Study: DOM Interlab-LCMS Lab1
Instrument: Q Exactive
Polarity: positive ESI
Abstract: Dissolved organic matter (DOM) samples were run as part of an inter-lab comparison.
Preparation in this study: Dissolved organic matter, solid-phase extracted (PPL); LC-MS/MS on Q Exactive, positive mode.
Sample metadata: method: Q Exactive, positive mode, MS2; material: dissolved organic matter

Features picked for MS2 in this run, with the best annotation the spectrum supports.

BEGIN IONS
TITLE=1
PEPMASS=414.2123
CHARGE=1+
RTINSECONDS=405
83.049 35 C5H7O+
95.049 31 C6H7O+
95.086 31 C7H11+
97.065 20 C6H9O+
109.065 27 C7H9O+
123.081 22 C8H11O+
125.060 43 C7H9O2+
137.096 22 C9H13O+
139.112 24 C9H15O+
143.070 46 C7H11O3+
165.091 64 C10H13O2+
183.102 100 C10H15O3+
201.112 36 C10H17O4+
214.144 29 C11H20NO3+
END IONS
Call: Ion formula C20H32NO8+; adduct and structure open. Confidence 1.00.

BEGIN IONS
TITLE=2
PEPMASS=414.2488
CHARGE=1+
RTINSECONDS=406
83.049 33 C5H7O+
95.049 30 C6H7O+
95.086 27 C7H11+
109.065 26 C7H9O+
123.081 20 C8H11O+
125.060 40 C7H9O2+
137.096 25 C9H13O+
139.112 24 C9H15O+
143.070 45 C7H11O3+
165.091 60 C10H13O2+
183.102 100 C10H15O3+
201.112 35 C10H17O4+
207.102 22 C12H15O3+
214.144 29 C11H20NO3+
END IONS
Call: Ion C21H36NO7+, likely [M+H]+ of C21H35NO7; structure open. Confidence 0.90.

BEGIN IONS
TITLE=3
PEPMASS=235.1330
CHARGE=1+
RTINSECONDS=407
111.044 21 C6H7O2+ loss of C8H12O
119.086 25 C9H11+ loss of C5H8O3
121.065 24 C8H9O+ loss of C6H10O2
123.044 100 C7H7O2+ loss of C7H12O
133.101 27 C10H13+ loss of C4H6O3
147.080 25 C10H11O+ loss of C4H8O2
161.132 24 C12H17+ loss of C2H2O3
175.052 46
175.075 29 C11H11O2+ loss of C3H8O
175.112 38 C12H15O+ loss of C2H4O2
189.127 36 C13H17O+ loss of CH2O2
193.123 22 C12H17O2+ loss of C2H2O
217.122 38 C14H17O2+ loss of H2O
235.132 87 precursor
END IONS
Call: Ion formula C14H19O3+; adduct and structure open. Confidence 1.00.

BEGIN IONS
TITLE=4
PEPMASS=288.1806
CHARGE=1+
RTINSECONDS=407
111.044 18 C6H7O2+ loss of C8H19NO3
123.081 23 C8H11O+ loss of C6H15NO4
133.101 17 C10H13+ loss of C4H13NO5
161.096 14 C11H13O+ loss of C3H13NO4
175.112 50 C12H15O+ loss of C2H11NO4
179.107 13 C11H15O2+ loss of C3H11NO3
185.096 10 C13H13O+ loss of CH13NO4
193.122 40 C12H17O2+ loss of C2H9NO3
203.107 67 C13H15O2+ loss of CH11NO3
221.117 95 C13H17O3+ loss of CH9NO2
235.133 24 C14H19O3+ loss of 2 H2O + NH3
239.128 100 C13H19O4+ loss of CH7NO
253.144 32 C14H21O4+ loss of H2O + NH3
271.154 11 C14H23O5+ loss of NH3
END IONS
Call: Ion formula C14H26NO5+; adduct and structure open. Confidence 1.00.

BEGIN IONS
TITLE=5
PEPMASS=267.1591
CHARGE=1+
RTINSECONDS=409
107.086 42 C8H11+ loss of C7H12O4
109.101 38 C8H13+ loss of C7H10O4
125.096 31 C8H13O+ loss of C7H10O3
147.117 29 C11H15+ loss of C4H8O4
151.076 39 C9H11O2+ loss of C6H12O2
171.117 28 C13H15+ loss of C2H8O4
189.128 60 C13H17O+ loss of C2H6O3
203.143 33 C14H19O+ loss of CH2O2 + H2O
209.118 40 C12H17O3+ loss of C3H6O
221.154 33 C14H21O2+ loss of CH2O2
231.138 56 C15H19O2+ loss of 2 H2O
235.133 31 C14H19O3+ loss of CH4O
249.149 100 C15H21O3+ loss of H2O
267.159 83 precursor
END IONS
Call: Ion formula C15H23O4+; adduct and structure open. Confidence 1.00.

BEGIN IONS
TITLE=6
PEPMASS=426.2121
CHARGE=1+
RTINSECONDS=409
285.148 28 C18H21O3+ loss of C3H11NO5
303.160 31 C18H23O4+ loss of C3H9NO4
313.144 38 C19H21O4+ loss of C2H11NO4
327.159 38 C20H23O4+ loss of CH9NO4
331.154 40 C19H23O5+ loss of C2H9NO3
345.170 70 C20H25O5+ loss of CH7NO3
349.166 30
359.149 38 C20H23O6+ loss of CH9NO2
363.181 53 C20H27O6+ loss of CH5NO2
373.164 60 C21H25O6+ loss of 2 H2O + NH3
373.202 30
377.160 30 C20H25O7+ loss of CH7NO
391.176 100 C21H27O7+ loss of H2O + NH3
409.190 68
END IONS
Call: Ion C21H32NO8+, likely [M+NH4]+ of C21H28O8; structure open. Confidence 0.95.

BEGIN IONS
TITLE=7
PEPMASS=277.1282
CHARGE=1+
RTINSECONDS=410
105.018 7 C3H5O4+ loss of C9H16O3
129.018 10 C5H5O4+ loss of C7H16O3
133.050 14 C5H9O4+ loss of C7H12O3
157.050 100 C7H9O4+ loss of C5H12O3
END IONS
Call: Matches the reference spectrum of Triethyl citrate. Formula C12H20O7, ion [M+H]+, structure CCOC(=O)CC(O)(CC(=O)OCC)C(=O)OCC.

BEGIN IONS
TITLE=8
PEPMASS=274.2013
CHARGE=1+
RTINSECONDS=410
81.070 11 C6H9+ loss of C8H19NO4
95.086 20 C7H11+ loss of C7H17NO4
97.065 15 C6H9O+ loss of C8H19NO3
103.039 12 C4H7O3+ loss of C10H21NO
109.101 20 C8H13+ loss of C6H15NO4
111.081 14 C7H11O+ loss of C7H17NO3
133.101 10 C10H13+ loss of C4H15NO4
135.117 18 C10H15+ loss of C4H13NO4
175.148 100 C13H19+ loss of CH9NO4
177.164 12 C13H21+ loss of CH7NO4
193.159 20 C13H21O+ loss of CH7NO3
221.154 17 C14H21O2+ loss of 2 H2O + NH3
239.129 11
239.164 60 C14H23O3+ loss of H2O + NH3
END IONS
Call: Ion C14H28NO4+, likely [M+NH4]+ of C14H24O4; structure open. Confidence 0.98.

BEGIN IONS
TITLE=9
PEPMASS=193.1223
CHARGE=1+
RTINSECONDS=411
81.070 24 C6H9+ loss of C6H8O2
91.054 23 C7H7+ loss of C5H10O2
95.086 19 C7H11+ loss of C5H6O2
105.070 25 C8H9+ loss of C4H8O2
107.086 16 C8H11+ loss of C4H6O2
109.065 17 C7H9O+ loss of C5H8O
119.086 36 C9H11+ loss of C3H6O2
133.101 52 C10H13+ loss of C2H4O2
147.117 100 C11H15+ loss of CH2O2
151.112 16 C10H15O+ loss of C2H2O
157.101 45 C12H13+ loss of 2 H2O
165.128 75 C11H17O+ loss of CO
175.112 78 C12H15O+ loss of H2O
193.122 96 precursor
END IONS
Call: Ion formula C12H17O2+; adduct and structure open. Confidence 1.00. Co-elutes with 4, which gives this ion as a fragment: possibly formed in the source.

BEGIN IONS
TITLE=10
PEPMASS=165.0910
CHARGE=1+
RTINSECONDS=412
81.070 5 C6H9+ loss of C4H4O2
91.054 33 C7H7+ loss of C3H6O2
93.070 6 C7H9+ loss of C3H4O2
95.086 4 C7H11+ loss of C3H2O2
105.070 9 C8H9+ loss of C2H4O2
109.101 5 C8H13+ loss of C2O2
119.086 100 C9H11+ loss of CH2O2
121.101 6
123.081 5 C8H11O+ loss of C2H2O
137.096 49 C9H13O+ loss of CO
147.081 20 C10H11O+ loss of H2O
147.117 9
165.091 22 precursor
END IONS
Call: Ion formula C10H13O2+; adduct and structure open. Confidence 1.00.

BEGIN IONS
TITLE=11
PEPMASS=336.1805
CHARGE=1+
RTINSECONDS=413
199.112 10 C14H15O+ loss of C4H11NO4
213.128 11 C15H17O+ loss of C3H9NO4
227.143 6 C16H19O+ loss of C2H7NO4
239.143 7 C17H19O+ loss of CH7NO4
241.122 29 C16H17O2+ loss of C2H9NO3
255.138 39 C17H19O2+ loss of CH7NO3
257.154 7 C17H21O2+ loss of CH5NO3
259.097 10 C15H15O4+ loss of C3H11NO
259.133 19 C16H19O3+ loss of C2H7NO2
273.149 9 C17H21O3+ loss of CH5NO2
283.133 16 C18H19O3+ loss of 2 H2O + NH3
301.144 100 C18H21O4+ loss of H2O + NH3
319.154 95 C18H23O5+ loss of NH3
336.182 6 precursor
END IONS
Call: Ion formula C18H26NO5+; adduct and structure open. Confidence 1.00.

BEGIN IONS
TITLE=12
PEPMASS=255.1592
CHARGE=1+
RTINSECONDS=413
95.086 21 C7H11+ loss of C7H12O4
107.086 18 C8H11+ loss of C6H12O4
111.044 100 C6H7O2+ loss of C8H16O2
121.101 27
123.081 15 C8H11O+ loss of C6H12O3
159.117 24 C12H15+ loss of C2H8O4
167.143 28 C11H19O+ loss of C3H4O3
173.133 16 C13H17+ loss of CH6O4
191.143 20 C13H19O+ loss of CH2O2 + H2O
201.128 22 C14H17O+ loss of 3 H2O
209.154 30 C13H21O2+ loss of CH2O2
219.138 63 C14H19O2+ loss of 2 H2O
237.149 51 C14H21O3+ loss of H2O
255.159 30 precursor
END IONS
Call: Ion C14H23O4+, likely [M+H]+ of C14H22O4; structure open. Confidence 0.77.

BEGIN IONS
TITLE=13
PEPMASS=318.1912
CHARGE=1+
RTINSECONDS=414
95.049 61 C6H7O+
109.065 6 C7H9O+
111.044 6 C6H7O2+
135.044 8 C8H7O2+ loss of C7H21NO4
149.096 7 C10H13O+ loss of C5H15NO5
187.112 7 C13H15O+ loss of C2H13NO5
191.107 20 C12H15O2+ loss of C3H13NO4
205.122 15 C13H17O2+ loss of C2H11NO4
209.117 12 C12H17O3+ loss of C3H11NO3
223.133 33 C13H19O3+ loss of C2H9NO3
233.117 38 C14H17O3+ loss of CH11NO3
251.128 56 C14H19O4+ loss of CH9NO2
265.144 100 C15H21O4+ loss of 2 H2O + NH3
283.155 15 C15H23O5+ loss of H2O + NH3
END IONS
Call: Ion formula C15H28NO6+; adduct and structure open. Confidence 1.00.

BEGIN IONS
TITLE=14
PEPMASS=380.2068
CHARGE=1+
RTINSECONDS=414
219.102 19 C13H15O3+ loss of C7H15NO3
243.138 9 C16H19O2+ loss of C4H11NO4
257.154 10 C17H21O2+ loss of C3H9NO4
259.133 27 C16H19O3+ loss of C4H11NO3
261.113 28 C15H17O4+ loss of C5H13NO2
285.149 29 C18H21O3+ loss of C2H9NO3
287.128 59 C17H19O4+ loss of C3H11NO2
299.164 13 C19H23O3+ loss of CH7NO3
303.159 31 C18H23O4+ loss of C2H7NO2
317.175 14 C19H25O4+ loss of CH5NO2
327.159 16 C20H23O4+ loss of 2 H2O + NH3
345.170 100 C20H25O5+ loss of H2O + NH3
363.143 9
363.181 26 C20H27O6+ loss of NH3
END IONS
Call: Ion C20H30NO6+, likely [M+NH4]+ of C20H26O6; structure open. Confidence 0.98.

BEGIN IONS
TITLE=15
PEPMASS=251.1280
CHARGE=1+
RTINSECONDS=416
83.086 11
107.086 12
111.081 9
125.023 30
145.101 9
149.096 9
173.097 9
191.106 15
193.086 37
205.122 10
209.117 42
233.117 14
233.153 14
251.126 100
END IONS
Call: Unassigned.

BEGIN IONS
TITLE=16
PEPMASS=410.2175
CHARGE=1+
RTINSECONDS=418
201.112 78 C10H17O4+
269.154 35 C18H21O2+ loss of C3H11NO5
297.149 31 C19H21O3+ loss of C2H11NO4
301.143 31 C18H21O4+ loss of C3H11NO3
311.164 35 C20H23O3+ loss of CH9NO4
315.160 38 C19H23O4+ loss of C2H9NO3
329.175 57 C20H25O4+ loss of CH7NO3
347.150 37 C19H23O6+ loss of C2H9NO
347.184 43
357.170 51 C21H25O5+ loss of 2 H2O + NH3
375.142 60
375.181 100 C21H27O6+ loss of H2O + NH3
393.145 58
393.197 84
END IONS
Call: Ion C21H32NO7+, likely [M+NH4]+ of C21H28O7; structure open. Likely class: Prenol lipids. Confidence 0.98.

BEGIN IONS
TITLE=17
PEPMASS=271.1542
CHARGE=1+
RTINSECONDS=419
101.023 18 C4H5O3+ loss of C10H18O2
111.044 24 C6H7O2+ loss of C8H16O3
121.101 87
133.101 23 C10H13+ loss of C4H10O5
137.060 20 C8H9O2+ loss of C6H14O3
147.117 21 C11H15+ loss of C3H8O5
157.101 20 C12H13+ loss of C2H10O5
175.112 57 C12H15O+ loss of C2H8O4
179.107 21 C11H15O2+ loss of C3H8O3
193.122 56 C12H17O2+ loss of C2H6O3
203.107 73 C13H15O2+ loss of CH8O3
211.133 17 C12H19O3+ loss of C2H4O2
221.117 61 C13H17O3+ loss of CH6O2
239.128 100 C13H19O4+ loss of CH4O
END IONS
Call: Ion C14H23O5+, likely [M+H]+ of C14H22O5; structure open. Confidence 0.94.

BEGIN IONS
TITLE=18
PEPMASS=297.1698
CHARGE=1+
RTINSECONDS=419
107.086 71 C8H11+ loss of C8H14O5
109.065 81 C7H9O+ loss of C9H16O4
123.080 67 C8H11O+ loss of C8H14O4
159.117 52 C12H15+ loss of C4H10O5
169.086 79 C9H13O3+ loss of C7H12O2
191.143 71 C13H19O+ loss of C3H6O4
201.128 62 C14H17O+ loss of C2H8O4
219.138 60 C14H19O2+ loss of C2H6O3
233.154 53 C15H21O2+ loss of CH2O2 + H2O
247.133 54 C15H19O3+ loss of CH6O2
251.165 55 C15H23O3+ loss of CH2O2
261.149 76 C16H21O3+ loss of 2 H2O
279.160 100 C16H23O4+ loss of H2O
297.170 65 precursor
END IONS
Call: Ion formula C16H25O5+; adduct and structure open. Confidence 1.00.

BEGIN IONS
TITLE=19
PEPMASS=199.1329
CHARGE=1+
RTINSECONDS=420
79.054 52 C6H7+ loss of C5H12O3
85.065 85 C5H9O+ loss of C6H10O2
93.070 31 C7H9+ loss of C4H10O3
97.065 22 C6H9O+ loss of C5H10O2
107.086 19 C8H11+ loss of C3H8O3
111.044 11 C6H7O2+ loss of C5H12O
121.101 12
123.081 13 C8H11O+ loss of C3H8O2
135.117 71 C10H15+ loss of CH2O2 + H2O
139.112 34 C9H15O+ loss of C2H4O2
153.128 45 C10H17O+ loss of CH2O2
163.112 20 C11H15O+ loss of 2 H2O
181.122 100 C11H17O2+ loss of H2O
199.133 11 precursor
END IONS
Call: Ion formula C11H19O3+; adduct and structure open. Confidence 1.00.

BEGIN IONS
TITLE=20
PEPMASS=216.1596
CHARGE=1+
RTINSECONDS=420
79.055 18 C6H7+ loss of C5H15NO3
85.065 30 C5H9O+ loss of C6H13NO2
93.070 9
97.065 19
107.086 6 C8H11+ loss of C3H11NO3
111.081 8 C7H11O+ loss of C4H11NO2
125.096 8 C8H13O+ loss of C3H9NO2
135.117 46
139.112 19 C9H15O+ loss of C2H7NO2
145.101 4
153.128 32 C10H17O+ loss of CH5NO2
163.112 10 C11H15O+ loss of 2 H2O + NH3
181.122 100 C11H17O2+ loss of H2O + NH3
199.133 79 C11H19O3+ loss of NH3
END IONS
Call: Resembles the [M+NH4]+ spectrum of gamma-Octanolactone (CCCCC1CCC(=O)O1, m/z 160.1332); the precursor differs by +C3H4O. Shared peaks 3, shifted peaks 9. That gives C11H18O3 ([M+NH4]+). The scaffold is a hypothesis.
